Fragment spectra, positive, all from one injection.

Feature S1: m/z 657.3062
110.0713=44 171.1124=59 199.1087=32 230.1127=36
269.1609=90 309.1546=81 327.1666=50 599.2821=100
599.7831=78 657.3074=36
Ion C33H38FN10O4+; neutral C33H37FN10O4, RDBE 20; structure open. Eluted at 3.4 min.
Assigned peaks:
657.3074 C33H38FN10O4+ (precursor)
599.2821 C30H35N10O4+ (loss of C3H3F)
327.1666 C15H19N8O+
199.1087 C6H16FN2O4+
171.1124 C8H15N2O2+
110.0713 C5H8N3+

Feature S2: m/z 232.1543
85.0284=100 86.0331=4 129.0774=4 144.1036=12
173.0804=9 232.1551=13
Composition C11H22NO4+; not identified further. Likely class: Fatty Acyls. Confidence 1.00. Eluted at 0.7 min.
Assigned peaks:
232.1551 C11H22NO4+ (precursor)
173.0804 C8H13O4+ (loss of C3H9N)
85.0284 C4H5O2+

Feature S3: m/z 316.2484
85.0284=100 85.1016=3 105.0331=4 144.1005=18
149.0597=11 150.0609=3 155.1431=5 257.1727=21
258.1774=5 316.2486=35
acylcarnitine; CAR 10:0; C17H33NO4; [M+H]+. Eluted at 5.5 min.
Assigned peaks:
316.2486 C17H34NO4+ (precursor)
155.1431 C10H19O+
149.0597 C9H9O2+
105.0331 C7H5O+
85.0284 C4H5O2+

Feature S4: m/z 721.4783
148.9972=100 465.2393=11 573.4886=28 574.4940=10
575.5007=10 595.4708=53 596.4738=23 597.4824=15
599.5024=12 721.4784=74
C39H71NaO8P+; most likely C39H71O8P as [M+Na]+. No structure assigned. Likely class: Glycerophospholipids. Confidence 0.99. Eluted at 11.4 min.
Candidates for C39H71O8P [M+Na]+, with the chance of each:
CCC=CCC=CCC=CCCCCCCCC(=O)OC(COC(=O)CCCCCCCCCCCCCCC)COP(=O)(O)OCC: 30%
CCC=CCC=CCC=CCCCCCCCC(=O)OCC(COP(=O)(O)OCC)OC(=O)CCCCCCCCCCCCCCC (in silico): 6%
CCCCC=CCCCCCCCC(=O)OCC(COP(=O)(O)OCC)OC(=O)CCCCCCCCCC=CCC=CCCCCC: 5%
none of these: 59%
Assigned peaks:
721.4784 C39H71NaO8P+ (precursor)
599.5024 C37H68NaO4+
597.4824 C37H66NaO4+
573.4886 C37H65O4+
465.2393 C23H39NaO6P+
148.9972 C2H7NaO4P+

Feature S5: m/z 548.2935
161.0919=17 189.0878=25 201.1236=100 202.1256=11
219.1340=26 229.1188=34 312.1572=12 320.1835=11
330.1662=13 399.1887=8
C23H42N5O10+; most likely C23H41N5O10 as [M+H]+. No structure assigned. Confidence 0.99. Eluted at 3.6 min.
Assigned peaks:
330.1662 C14H24N3O6+
312.1572 C16H24O6+•
229.1188 C10H17N2O4+
219.1340 C9H19N2O4+
201.1236 C9H17N2O3+
189.0878 C7H13N2O4+
161.0919 C6H13N2O3+

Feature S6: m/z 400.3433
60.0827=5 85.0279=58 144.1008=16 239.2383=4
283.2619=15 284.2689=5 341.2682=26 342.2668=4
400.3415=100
Lipid CAR 16:0 (C23H46NO4, [M]+), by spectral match. The spectrum gives chain length, not branching or attachment site. (acylcarnitine). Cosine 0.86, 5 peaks. Eluted at 7.4 min.
Assigned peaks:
400.3415 C23H46NO4+ (precursor)
341.2682 C20H37O4+ (loss of C3H9N)
85.0279 C4H5O2+

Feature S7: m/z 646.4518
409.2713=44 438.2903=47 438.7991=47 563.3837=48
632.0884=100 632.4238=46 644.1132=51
No confident match or formula. Eluted at 11.5 min.

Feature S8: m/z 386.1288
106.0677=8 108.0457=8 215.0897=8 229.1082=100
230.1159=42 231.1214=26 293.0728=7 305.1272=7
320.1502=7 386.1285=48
Level 3: related to the [M+H]+ ion of Sulfapyrazole, Cc1cc(NS(=O)(=O)c2ccc(N)cc2)n(-c2ccccc2)n1, with +C2H3NO (+57.0215 Da). That gives C18H19N5O3S ([M+H]+). The formula is firmer than the structure. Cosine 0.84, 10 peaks. Eluted at 5.9 min.
Assigned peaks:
386.1285 C18H20N5O3S+ (precursor)
230.1159 C12H14N4O+•
229.1082 C12H13N4O+
215.0897 C14H15S+
106.0677 C4H12NS+

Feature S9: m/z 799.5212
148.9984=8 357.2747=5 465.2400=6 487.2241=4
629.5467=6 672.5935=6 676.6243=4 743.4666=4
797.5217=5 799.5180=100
No confident match or formula. Eluted at 11.8 min.

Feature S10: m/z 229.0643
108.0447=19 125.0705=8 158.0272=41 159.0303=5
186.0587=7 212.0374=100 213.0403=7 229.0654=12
C9H13N2O3S+; most likely C9H12N2O3S as [M+H]+. No structure assigned. Confidence 0.93. Eluted at 2.1 min.
Assigned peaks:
229.0654 C9H13N2O3S+ (precursor)
212.0374 C9H10NO3S+ (loss of NH3)
186.0587 C8H12NO2S+ (loss of HNCO)
158.0272 C6H8NO2S+ (loss of C3H5NO)
125.0705 C6H9N2O+
108.0447 C6H6NO+

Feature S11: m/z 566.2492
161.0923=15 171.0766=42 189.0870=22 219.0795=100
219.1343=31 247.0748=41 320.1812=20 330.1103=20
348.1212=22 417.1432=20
C22H40N5O10S+; most likely C22H39N5O10S as [M+H]+. No structure assigned. Likely class: Carboxylic acids and derivatives. Confidence 0.99. Eluted at 3.4 min.
Assigned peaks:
417.1432 C16H25N4O7S+
348.1212 C13H22N3O6S+
330.1103 C13H20N3O5S+
320.1812 C13H26N3O6+
219.1343 C9H19N2O4+
189.0870 C7H13N2O4+
171.0766 C7H11N2O3+
161.0923 C6H13N2O3+

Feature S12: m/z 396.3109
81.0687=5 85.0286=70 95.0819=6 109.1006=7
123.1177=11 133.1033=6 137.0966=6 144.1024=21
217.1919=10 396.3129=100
Composition C23H42NO4+; not identified further. Likely class: Fatty Acyls. Confidence 1.00. Eluted at 6.6 min.
Assigned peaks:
396.3129 C23H42NO4+ (precursor)
144.1024 C7H14NO2+
137.0966 C9H13O+
109.1006 C8H13+
85.0286 C4H5O2+

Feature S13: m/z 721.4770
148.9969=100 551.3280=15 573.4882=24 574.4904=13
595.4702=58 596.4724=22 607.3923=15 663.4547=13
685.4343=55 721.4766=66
C39H71NaO8P+; most likely C39H71O8P as [M+Na]+. No structure assigned. Likely class: Glycerophospholipids. Confidence 0.94. Eluted at 11.9 min.
Candidates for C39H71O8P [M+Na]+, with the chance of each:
CCC=CCC=CCC=CCCCCCCCC(=O)OC(COC(=O)CCCCCCCCCCCCCCC)COP(=O)(O)OCC: 30%
CCC=CCC=CCC=CCCCCCCCC(=O)OCC(COP(=O)(O)OCC)OC(=O)CCCCCCCCCCCCCCC (in silico): 6%
CCCCC=CCCCCCCCC(=O)OCC(COP(=O)(O)OCC)OC(=O)CCCCCCCCCC=CCC=CCCCCC: 5%
none of these: 59%
Assigned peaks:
721.4766 C39H71NaO8P+ (precursor)
573.4882 C37H65O4+
148.9969 C2H7NaO4P+

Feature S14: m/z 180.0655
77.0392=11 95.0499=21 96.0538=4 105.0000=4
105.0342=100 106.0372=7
Composition C9H10NO3+; not identified further. Likely class: Benzene and substituted derivatives. Confidence 1.00. Eluted at 1.6 min.
Assigned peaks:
105.0342 C7H5O+ (loss of C2H5NO2)
95.0499 C6H7O+ (loss of C3H3NO2)
77.0392 C6H5+

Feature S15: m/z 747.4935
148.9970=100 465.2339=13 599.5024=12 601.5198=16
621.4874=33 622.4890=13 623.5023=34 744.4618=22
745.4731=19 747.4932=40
C41H73NaO8P+; most likely C41H73O8P as [M+Na]+. No structure assigned. Likely class: Glycerophospholipids. Confidence 0.93. Eluted at 11.7 min.
Candidates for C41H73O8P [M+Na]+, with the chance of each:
CCCCCC=CCC=CCCCCCCCC(=O)OCC(COP(=O)(O)OCC)OC(=O)CCCCCCCC=CCC=CCCCCC: 30%
CCCC=CCC=CCCCCCCCC(=O)OCC(COP(=O)(O)OCC)OC(=O)CCCCCCCCCC=CCC=CCCCCC: 7%
CCCCC=CCC=CCCCCCCCC(=O)OCC(COP(=O)(O)OCC)OC(=O)CCCCCCCC=CCC=CCCCCCC: 3%
none of these: 60%
Assigned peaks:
747.4932 C41H73NaO8P+ (precursor)
623.5023 C39H68NaO4+
601.5198 C39H69O4+
148.9970 C2H7NaO4P+

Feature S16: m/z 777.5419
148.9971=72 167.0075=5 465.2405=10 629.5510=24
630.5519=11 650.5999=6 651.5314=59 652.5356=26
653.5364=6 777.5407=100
C43H79NaO8P+; most likely C43H79O8P as [M+Na]+. No structure assigned. Likely class: Glycerophospholipids. Confidence 0.98. Eluted at 11.3 min.
Candidates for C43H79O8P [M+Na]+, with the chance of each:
CCC=CCC=CCC=CCCCCCCCC(=O)OC(COC(=O)CCCCCCCCCCCCCCCCCCC)COP(=O)(O)OCC: 30%
CCC=CCC=CCC=CCCCCCCCC(=O)OCC(COP(=O)(O)OCC)OC(=O)CCCCCCCCCCCCCCCCCCC (in silico): 3%
none of these: 67%
Assigned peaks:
777.5407 C43H79NaO8P+ (precursor)
629.5510 C41H73O4+
167.0075 C2H9NaO5P+
148.9971 C2H7NaO4P+

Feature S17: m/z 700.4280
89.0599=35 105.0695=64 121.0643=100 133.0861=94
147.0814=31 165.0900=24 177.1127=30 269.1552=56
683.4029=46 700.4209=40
C36H62NO12+; most likely C36H58O12 as [M+NH4]+. No structure assigned. Confidence 0.93. Eluted at 6.4 min.
Assigned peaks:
700.4209 C36H62NO12+ (precursor)
177.1127 C8H17O4+
165.0900 C10H13O2+
133.0861 C6H13O3+
121.0643 C8H9O+
105.0695 C8H9+
89.0599 C4H9O2+

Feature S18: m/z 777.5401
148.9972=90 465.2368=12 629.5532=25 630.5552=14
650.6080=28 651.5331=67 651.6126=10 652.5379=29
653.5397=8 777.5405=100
C43H79NaO8P+; most likely C43H79O8P as [M+Na]+. No structure assigned. Likely class: Glycerophospholipids. Confidence 0.97. Eluted at 10.7 min.
Candidates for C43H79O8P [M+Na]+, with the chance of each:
CCC=CCC=CCC=CCCCCCCCC(=O)OC(COC(=O)CCCCCCCCCCCCCCCCCCC)COP(=O)(O)OCC: 30%
CCC=CCC=CCC=CCCCCCCCC(=O)OCC(COP(=O)(O)OCC)OC(=O)CCCCCCCCCCCCCCCCCCC (in silico): 3%
none of these: 67%
Assigned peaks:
777.5405 C43H79NaO8P+ (precursor)
465.2368 C23H39NaO6P+
148.9972 C2H7NaO4P+

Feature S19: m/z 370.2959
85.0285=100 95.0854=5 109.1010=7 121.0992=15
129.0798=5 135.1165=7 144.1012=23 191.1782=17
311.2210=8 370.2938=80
Level 3: CAR 14:1 | C21H39NO4 | [M+H]+. Eluted at 6.4 min.
Assigned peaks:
370.2938 C21H40NO4+ (precursor)
311.2210 C18H31O4+ (loss of C3H9N)
144.1012 C7H14NO2+
135.1165 C10H15+
109.1010 C8H13+
95.0854 C7H11+
85.0285 C4H5O2+

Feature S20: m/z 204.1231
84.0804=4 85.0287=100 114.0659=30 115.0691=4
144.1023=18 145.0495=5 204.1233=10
Composition C9H18NO4+; not identified further. Confidence 1.00. Eluted at 0.3 min.
Assigned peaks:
204.1233 C9H18NO4+ (precursor)
145.0495 C6H9O4+ (loss of C3H9N)
144.1023 C7H14NO2+ (loss of C2H4O2)
85.0287 C4H5O2+

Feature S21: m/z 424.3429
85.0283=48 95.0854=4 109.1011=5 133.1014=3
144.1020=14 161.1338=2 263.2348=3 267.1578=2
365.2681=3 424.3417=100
Lipid: CAR 18:2 (C25H45NO4, [M+H]+). Eluted at 7.2 min.
Assigned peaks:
424.3417 C25H46NO4+ (precursor)
365.2681 C22H37O4+ (loss of C3H9N)
267.1578 C15H23O4+
144.1020 C7H14NO2+
133.1014 C10H13+
109.1011 C8H13+
95.0854 C7H11+
85.0283 C4H5O2+

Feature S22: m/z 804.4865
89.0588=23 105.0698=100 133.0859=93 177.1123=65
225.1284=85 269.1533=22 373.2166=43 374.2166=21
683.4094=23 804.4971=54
Composition C44H70NO12+; not identified further. Confidence 0.91. Eluted at 7.4 min.
Assigned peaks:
804.4971 C44H70NO12+ (precursor)
374.2166 C18H32NO7+
373.2166 C26H29O2+
269.1533 C18H21O2+
105.0698 C8H9+

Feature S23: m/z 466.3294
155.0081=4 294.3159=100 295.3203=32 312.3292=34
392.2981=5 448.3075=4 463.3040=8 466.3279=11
LPE O-18:1, C23H48NO6P, [M+H]+ (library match). Double-bond position and branching are not determined. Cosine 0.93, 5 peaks. Eluted at 7.9 min.
Assigned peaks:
466.3279 C23H49NO6P+ (precursor)
294.3159 C20H40N+

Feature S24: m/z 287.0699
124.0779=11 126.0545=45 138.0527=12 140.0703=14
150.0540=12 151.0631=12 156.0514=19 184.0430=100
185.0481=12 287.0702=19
C11H15N2O5S+; most likely C11H14N2O5S as [M+H]+. No structure assigned. Confidence 0.98. Eluted at 0.7 min.
Assigned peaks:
287.0702 C11H15N2O5S+ (precursor)
184.0430 C8H10NO2S+
151.0631 C8H9NO2+•
150.0540 C8H8NO2+
140.0703 C7H10NO2+
126.0545 C6H8NO2+

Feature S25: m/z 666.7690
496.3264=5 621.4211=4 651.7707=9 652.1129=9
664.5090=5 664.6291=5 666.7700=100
Unassigned. Eluted at 11.7 min.

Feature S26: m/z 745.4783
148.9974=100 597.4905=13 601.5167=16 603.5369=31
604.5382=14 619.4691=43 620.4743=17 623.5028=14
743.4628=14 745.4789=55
C41H71NaO8P+; most likely C41H71O8P as [M+Na]+. No structure assigned. Likely class: Glycerophospholipids. Confidence 0.90. Eluted at 10.1 min.
Candidates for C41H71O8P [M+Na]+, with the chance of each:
CCC=CCC=CCC=CCCCCCCCC(=O)OC(COC(=O)CCCCCCCC=CCC=CCCCCC)COP(=O)(O)OCC: 30%
none of these: 70%
Assigned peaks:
745.4789 C41H71NaO8P+ (precursor)
623.5028 C39H68NaO4+
603.5369 C39H71O4+
148.9974 C2H7NaO4P+

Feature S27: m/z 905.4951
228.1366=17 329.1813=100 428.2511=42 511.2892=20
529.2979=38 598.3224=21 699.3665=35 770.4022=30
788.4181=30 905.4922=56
C38H69N10O15+; most likely C38H68N10O15 as [M+H]+. No structure assigned. Confidence 0.94. Eluted at 3.4 min.
Candidates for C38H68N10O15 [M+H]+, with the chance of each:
CC(NC(=O)C(NC(=O)C(CO)NC(=O)C(NC(=O)C(NC(=O)C(CCC(N)=O)NC(=O)C(NC(=O)C(N)C(C)O)C(C)C)C(C)C)C(C)O)C(C)O)C(=O)NC(C(=O)O)C(C)C: 10%
CC(C)CC(NC(=O)C(N)CO)C(=O)NC(CCC(N)=O)C(=O)NC(C(=O)NC(C(=O)NC(CO)C(=O)NC(C(=O)NC(C)C(=O)NC(C(=O)O)C(C)C)C(C)O)C(C)O)C(C)C (in silico): 4%
none of these: 86%
Assigned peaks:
905.4922 C38H69N10O15+ (precursor)
770.4022 C33H56N9O12+
228.1366 C13H16N4+•

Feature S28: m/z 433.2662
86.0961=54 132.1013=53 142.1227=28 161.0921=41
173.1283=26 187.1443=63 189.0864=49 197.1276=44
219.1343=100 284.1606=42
C19H37N4O7+; most likely C19H36N4O7 as [M+H]+. No structure assigned. Likely class: Polypeptides. Confidence 0.97. Eluted at 3.2 min.
Assigned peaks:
284.1606 C13H22N3O4+
219.1343 C9H19N2O4+
197.1276 C10H17N2O2+
189.0864 C7H13N2O4+
187.1443 C9H19N2O2+
173.1283 C8H17N2O2+
161.0921 C6H13N2O3+
142.1227 C8H16NO+
132.1013 C6H14NO2+
86.0961 C5H12N+

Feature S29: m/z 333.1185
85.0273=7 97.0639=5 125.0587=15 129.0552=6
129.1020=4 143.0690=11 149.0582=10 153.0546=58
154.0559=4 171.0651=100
C14H21O9+; most likely C14H20O9 as [M+H]+. No structure assigned. Another ion of the same compound would help confirm this. Confidence 0.92. Eluted at 3.5 min.
Assigned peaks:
171.0651 C8H11O4+
153.0546 C8H9O3+
129.0552 C6H9O3+
125.0587 C7H9O2+
97.0639 C6H9O+

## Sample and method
Source given for the study: food metagenome
Acquired on: maXis
This injection: method: C18 reverse phase UHPLC, ESI positive, Bruker maXis impact HD; material: Meat_sticks_baby_food_NS_as_to_type_of_meat; extract: ethanol-water (19:1); setting: solid material, frozen
Title: GFOP - Food - Beverage - Data set 1
